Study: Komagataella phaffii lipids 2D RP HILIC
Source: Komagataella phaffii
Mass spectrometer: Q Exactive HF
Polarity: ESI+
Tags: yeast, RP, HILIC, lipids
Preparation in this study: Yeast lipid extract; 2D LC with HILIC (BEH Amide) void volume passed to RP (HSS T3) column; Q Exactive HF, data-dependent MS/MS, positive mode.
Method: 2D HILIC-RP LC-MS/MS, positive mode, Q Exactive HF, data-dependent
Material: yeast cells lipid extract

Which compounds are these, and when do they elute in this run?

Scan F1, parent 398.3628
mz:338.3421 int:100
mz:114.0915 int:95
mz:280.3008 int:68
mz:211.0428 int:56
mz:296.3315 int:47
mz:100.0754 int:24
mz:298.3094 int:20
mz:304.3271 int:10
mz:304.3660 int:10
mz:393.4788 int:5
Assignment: Ion C24H48NO3+, likely [M+H]+ of C24H47NO3; structure open. Likely class: Carboxylic acids and derivatives. tR 7.5 min.

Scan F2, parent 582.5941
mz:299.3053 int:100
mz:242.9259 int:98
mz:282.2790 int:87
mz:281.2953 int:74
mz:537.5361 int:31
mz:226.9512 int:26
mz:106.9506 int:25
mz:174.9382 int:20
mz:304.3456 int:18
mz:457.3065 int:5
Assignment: Ion formula C36H76N3O2+; adduct and structure open. This ion alone may not settle the call. tR 7.8 min.

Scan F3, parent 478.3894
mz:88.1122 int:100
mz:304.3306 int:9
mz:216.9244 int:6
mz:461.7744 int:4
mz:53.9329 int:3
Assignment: Ion formula C29H52NO4+; adduct and structure open. tR 7.9 min.

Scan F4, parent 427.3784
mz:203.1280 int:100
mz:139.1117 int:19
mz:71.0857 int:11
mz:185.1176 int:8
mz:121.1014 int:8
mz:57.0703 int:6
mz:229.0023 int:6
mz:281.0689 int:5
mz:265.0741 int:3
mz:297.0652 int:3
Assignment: Ion C26H51O4+, likely [M+H]+ of C26H50O4; structure open. Likely class: Fatty Acyls. tR 7.5 min.
Candidates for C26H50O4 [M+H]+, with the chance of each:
- 23% Dioctyl sebacate, CCCCCCCCOC(=O)CCCCCCCCC(=O)OCCCCCCCC
- 17% bis (2ethylhexyl) sebacate, CCCCC(CC)COC(=O)CCCCCCCCC(=O)OCC(CC)CCCC
- 6% bis(2,2,4-trimethylpentyl) decanedioate, CC(C)CC(C)(C)COC(=O)CCCCCCCCC(=O)OCC(C)(C)CC(C)C
- 5% bis(6-methylheptyl) decanedioate, CC(C)CCCCCOC(=O)CCCCCCCCC(=O)OCCCCCC(C)C
- 3% bis(2-propylpentyl) decanedioate, CCCC(CCC)COC(=O)CCCCCCCCC(=O)OCC(CCC)CCC
- 46% something else

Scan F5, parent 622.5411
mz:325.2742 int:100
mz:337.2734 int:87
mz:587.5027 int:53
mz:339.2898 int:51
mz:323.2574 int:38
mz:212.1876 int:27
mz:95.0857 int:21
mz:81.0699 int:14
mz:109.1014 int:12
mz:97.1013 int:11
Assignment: diacylglycerol; DG 35:3; C38H68O5; [M+NH4]+. tR 7.7 min.

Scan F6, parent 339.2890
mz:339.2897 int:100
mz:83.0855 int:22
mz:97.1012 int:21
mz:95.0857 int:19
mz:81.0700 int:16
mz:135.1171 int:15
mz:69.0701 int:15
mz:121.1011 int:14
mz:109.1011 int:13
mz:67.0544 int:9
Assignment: Ion formula C21H39O3+; adduct and structure open. Likely class: Glycerolipids. May be an in-source fragment. tR 7.8 min.

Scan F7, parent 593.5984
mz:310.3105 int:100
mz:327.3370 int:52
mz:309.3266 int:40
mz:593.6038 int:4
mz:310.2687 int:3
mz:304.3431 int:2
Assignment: Ion formula C38H77N2O2+; adduct and structure open. Likely class: Fatty Acyls. tR 7.9 min.

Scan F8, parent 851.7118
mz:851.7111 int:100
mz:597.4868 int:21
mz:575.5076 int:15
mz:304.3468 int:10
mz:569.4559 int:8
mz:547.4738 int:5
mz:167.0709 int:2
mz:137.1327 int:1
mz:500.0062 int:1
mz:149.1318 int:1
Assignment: Ion C53H96NaO6+, likely [M+Na]+ of C53H96O6; structure open. Likely class: Glycerolipids. tR 8.3 min.

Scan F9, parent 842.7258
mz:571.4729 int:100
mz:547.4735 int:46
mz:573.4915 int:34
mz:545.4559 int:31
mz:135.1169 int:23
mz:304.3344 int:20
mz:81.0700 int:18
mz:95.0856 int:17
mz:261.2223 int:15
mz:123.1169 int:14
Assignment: Level 3: TG 50:5 | C53H92O6 | [M+NH4]+. Sum composition; the individual chains are not resolved. tR 8.1 min.

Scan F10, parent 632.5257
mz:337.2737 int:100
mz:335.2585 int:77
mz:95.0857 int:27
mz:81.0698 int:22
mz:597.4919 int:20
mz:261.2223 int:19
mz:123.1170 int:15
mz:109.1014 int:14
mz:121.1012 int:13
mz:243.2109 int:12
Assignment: diacylglycerol; DG 18:2_18:3; C39H66O5; [M+NH4]+. tR 7.6 min.

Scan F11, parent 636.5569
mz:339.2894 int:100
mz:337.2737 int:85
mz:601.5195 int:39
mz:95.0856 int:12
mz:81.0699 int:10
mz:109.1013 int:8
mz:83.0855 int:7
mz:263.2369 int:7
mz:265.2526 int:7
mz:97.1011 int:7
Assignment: diacylglycerol; DG 18:1_18:2; C39H70O5; [M+NH4]+. tR 7.7 min.

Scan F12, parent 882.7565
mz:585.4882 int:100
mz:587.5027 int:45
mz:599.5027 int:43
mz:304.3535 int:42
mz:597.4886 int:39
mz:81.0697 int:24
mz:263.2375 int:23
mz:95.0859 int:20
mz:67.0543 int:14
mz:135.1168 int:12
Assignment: triacylglycerol; TG 53:6; C56H96O6; [M+NH4]+. tR 8.1 min.

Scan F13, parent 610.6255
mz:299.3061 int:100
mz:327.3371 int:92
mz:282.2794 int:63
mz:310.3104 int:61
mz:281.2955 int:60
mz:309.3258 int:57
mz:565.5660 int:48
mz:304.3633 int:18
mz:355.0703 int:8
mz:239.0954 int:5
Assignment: Ion formula C38H80N3O2+; adduct and structure open. This ion alone may not settle the call. tR 7.8 min.

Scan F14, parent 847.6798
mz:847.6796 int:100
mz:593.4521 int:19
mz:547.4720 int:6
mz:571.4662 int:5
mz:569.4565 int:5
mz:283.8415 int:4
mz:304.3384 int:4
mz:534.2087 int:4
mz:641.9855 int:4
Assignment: Tentative composition C53H92NaO6+. tR 8.1 min.

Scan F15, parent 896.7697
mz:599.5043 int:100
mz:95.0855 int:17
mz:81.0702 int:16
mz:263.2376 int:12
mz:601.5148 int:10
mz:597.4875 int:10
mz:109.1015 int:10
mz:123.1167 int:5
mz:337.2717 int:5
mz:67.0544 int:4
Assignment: Lipid: TG 54:6 (C57H98O6, [M+NH4]+). tR 8.2 min.

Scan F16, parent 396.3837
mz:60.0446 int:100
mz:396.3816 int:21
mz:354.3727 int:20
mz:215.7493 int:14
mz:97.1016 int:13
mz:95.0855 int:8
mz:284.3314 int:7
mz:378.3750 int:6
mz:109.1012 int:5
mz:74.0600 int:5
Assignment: Tentative composition C25H50NO2+. tR 7.6 min.

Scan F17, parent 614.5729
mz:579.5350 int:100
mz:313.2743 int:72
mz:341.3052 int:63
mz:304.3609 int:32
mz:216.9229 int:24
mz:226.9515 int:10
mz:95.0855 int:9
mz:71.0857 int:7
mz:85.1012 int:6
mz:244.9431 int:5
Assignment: [M+NH4]+ of DG 16:0_18:0, C37H72O5 (rule-based lipid annotation). tR 7.9 min.

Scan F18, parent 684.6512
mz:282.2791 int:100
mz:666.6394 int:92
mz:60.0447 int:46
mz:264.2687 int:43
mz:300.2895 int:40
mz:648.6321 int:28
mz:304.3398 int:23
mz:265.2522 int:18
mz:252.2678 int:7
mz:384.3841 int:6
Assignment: Ion formula C42H86NO5+; adduct and structure open. Likely class: Sphingolipids. tR 7.9 min.

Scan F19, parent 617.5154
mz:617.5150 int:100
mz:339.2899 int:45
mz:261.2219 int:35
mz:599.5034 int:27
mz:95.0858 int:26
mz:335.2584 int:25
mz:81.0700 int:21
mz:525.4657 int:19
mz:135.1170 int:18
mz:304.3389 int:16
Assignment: Tentative composition C39H69O5+. tR 7.7 min.

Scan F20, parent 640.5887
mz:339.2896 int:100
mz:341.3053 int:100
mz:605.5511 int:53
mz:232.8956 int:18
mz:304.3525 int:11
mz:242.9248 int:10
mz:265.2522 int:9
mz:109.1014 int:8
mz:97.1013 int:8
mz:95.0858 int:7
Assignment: Lipid: DG 18:0_18:1 (C39H74O5, [M+NH4]+). tR 7.9 min.

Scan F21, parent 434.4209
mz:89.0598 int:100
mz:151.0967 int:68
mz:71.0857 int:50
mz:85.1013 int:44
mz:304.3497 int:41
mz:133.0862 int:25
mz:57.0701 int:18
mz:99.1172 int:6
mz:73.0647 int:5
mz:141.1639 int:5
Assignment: Ion C25H56NO4+, likely [M+NH4]+ of C25H52O4; structure open. tR 7.6 min.
Candidates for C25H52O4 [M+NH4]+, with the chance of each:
- 19% 2-[2-(2-nonadecoxyethoxy)ethoxy]ethanol, CCCCCCCCCCCCCCCCCCCOCCOCCOCCO
- 12% CCCCCCCCCCOCCOCCOCCOCCCCCCCCC (in silico)
- 69% something else

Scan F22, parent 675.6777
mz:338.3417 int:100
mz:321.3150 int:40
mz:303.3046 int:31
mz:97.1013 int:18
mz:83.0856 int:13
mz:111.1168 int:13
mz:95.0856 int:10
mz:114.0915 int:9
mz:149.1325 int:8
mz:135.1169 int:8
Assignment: Ion formula C44H87N2O2+; adduct and structure open. Likely class: Fatty Acyls. tR 7.5 min.

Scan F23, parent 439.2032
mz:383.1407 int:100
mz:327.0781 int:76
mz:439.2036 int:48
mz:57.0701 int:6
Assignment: Ion C26H32O4P+, likely [M+H]+ of C26H31O4P; structure open. tR 7.7 min.
Candidates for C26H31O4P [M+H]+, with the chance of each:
- 16% bis(4-tert-butylphenyl) phenyl phosphate, CC(C)(C)c1ccc(OP(=O)(Oc2ccccc2)Oc2ccc(C(C)(C)C)cc2)cc1
- 15% bis(2-tert-butylphenyl) phenyl phosphate, CC(C)(C)c1ccccc1OP(=O)(Oc1ccccc1)Oc1ccccc1C(C)(C)C
- 5% (2,4-ditert-butylphenyl) diphenyl phosphate, CC(C)(C)c1ccc(OP(=O)(Oc2ccccc2)Oc2ccccc2)c(C(C)(C)C)c1
- 3% bis(3-tert-butylphenyl) phenyl phosphate, CC(C)(C)c1cccc(OP(=O)(Oc2ccccc2)Oc2cccc(C(C)(C)C)c2)c1
- 61% something else

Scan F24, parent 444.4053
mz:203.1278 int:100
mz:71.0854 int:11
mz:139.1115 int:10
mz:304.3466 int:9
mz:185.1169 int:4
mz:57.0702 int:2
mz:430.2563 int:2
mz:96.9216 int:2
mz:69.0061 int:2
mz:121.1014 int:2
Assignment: Ion C26H54NO4+, likely [M+NH4]+ of C26H50O4; structure open. Likely class: Fatty Acyls. tR 7.5 min.
Candidates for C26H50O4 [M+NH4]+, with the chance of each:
- 13% Dioctyl sebacate, CCCCCCCCOC(=O)CCCCCCCCC(=O)OCCCCCCCC
- 7% bis(2,2,4-trimethylpentyl) decanedioate, CC(C)CC(C)(C)COC(=O)CCCCCCCCC(=O)OCC(C)(C)CC(C)C
- 6% bis(6-methylheptyl) decanedioate, CC(C)CCCCCOC(=O)CCCCCCCCC(=O)OCCCCCC(C)C
- 6% bis (2ethylhexyl) sebacate, CCCCC(CC)COC(=O)CCCCCCCCC(=O)OCC(CC)CCCC
- 3% bis(2-propylpentyl) decanedioate, CCCC(CCC)COC(=O)CCCCCCCCC(=O)OCC(CCC)CCC
- 65% something else

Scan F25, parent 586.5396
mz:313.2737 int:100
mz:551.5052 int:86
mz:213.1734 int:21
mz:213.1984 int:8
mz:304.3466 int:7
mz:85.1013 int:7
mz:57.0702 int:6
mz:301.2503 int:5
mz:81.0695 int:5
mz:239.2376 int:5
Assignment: Ion formula C35H72NO5+; adduct and structure open. Likely class: Glycerolipids. tR 7.8 min.

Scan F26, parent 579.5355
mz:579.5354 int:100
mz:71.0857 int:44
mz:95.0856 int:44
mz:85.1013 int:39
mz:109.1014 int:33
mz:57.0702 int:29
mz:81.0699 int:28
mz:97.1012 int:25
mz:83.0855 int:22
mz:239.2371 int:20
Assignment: Ion formula C37H71O4+; adduct and structure open. Likely class: Glycerolipids. tR 7.9 min.

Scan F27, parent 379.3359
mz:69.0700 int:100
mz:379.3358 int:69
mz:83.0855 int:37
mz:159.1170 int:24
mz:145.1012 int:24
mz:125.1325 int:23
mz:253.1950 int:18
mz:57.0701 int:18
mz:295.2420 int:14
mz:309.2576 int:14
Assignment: Ion formula C28H43+; adduct and structure open. tR 7.7 min.
Candidates, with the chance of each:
- 26% Ergosterol, CC(C)C(C)C=CC(C)C1CCC2C3=CC=C4CC(O)CCC4(C)C3CCC21C as [M+H-H2O]+
- 8% CC(C)C(C)C=CC(C)C1CCC2C3C(O)C=C4CC(O)CCC4(C)C3CCC12C as [M+H-2H2O]+
- 4% CC1=C(C=CC2=CCCC3(C)C2CCC3C(C)C=CC(C)C(C)C)CC(O)CC1 as [M+H-H2O]+
- 3% ergosta-7,22-diene-3beta,6beta-diol, CC(C)C(C)C=CC(C)C1CCC2C3=CC(O)C4CC(O)CCC4(C)C3CCC21C as [M+H-2H2O]+
- 59% something else

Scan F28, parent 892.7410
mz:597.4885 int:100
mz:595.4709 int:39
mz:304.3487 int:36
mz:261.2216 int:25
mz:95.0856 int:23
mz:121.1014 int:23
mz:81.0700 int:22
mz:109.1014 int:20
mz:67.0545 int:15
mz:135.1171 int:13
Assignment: Lipid: TG 54:8 (C57H94O6, [M+NH4]+). tR 8.0 min.

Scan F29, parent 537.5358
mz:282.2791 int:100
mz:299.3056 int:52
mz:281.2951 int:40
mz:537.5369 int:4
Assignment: Ion formula C34H69N2O2+; adduct and structure open. Likely class: Fatty Acyls. tR 7.8 min.
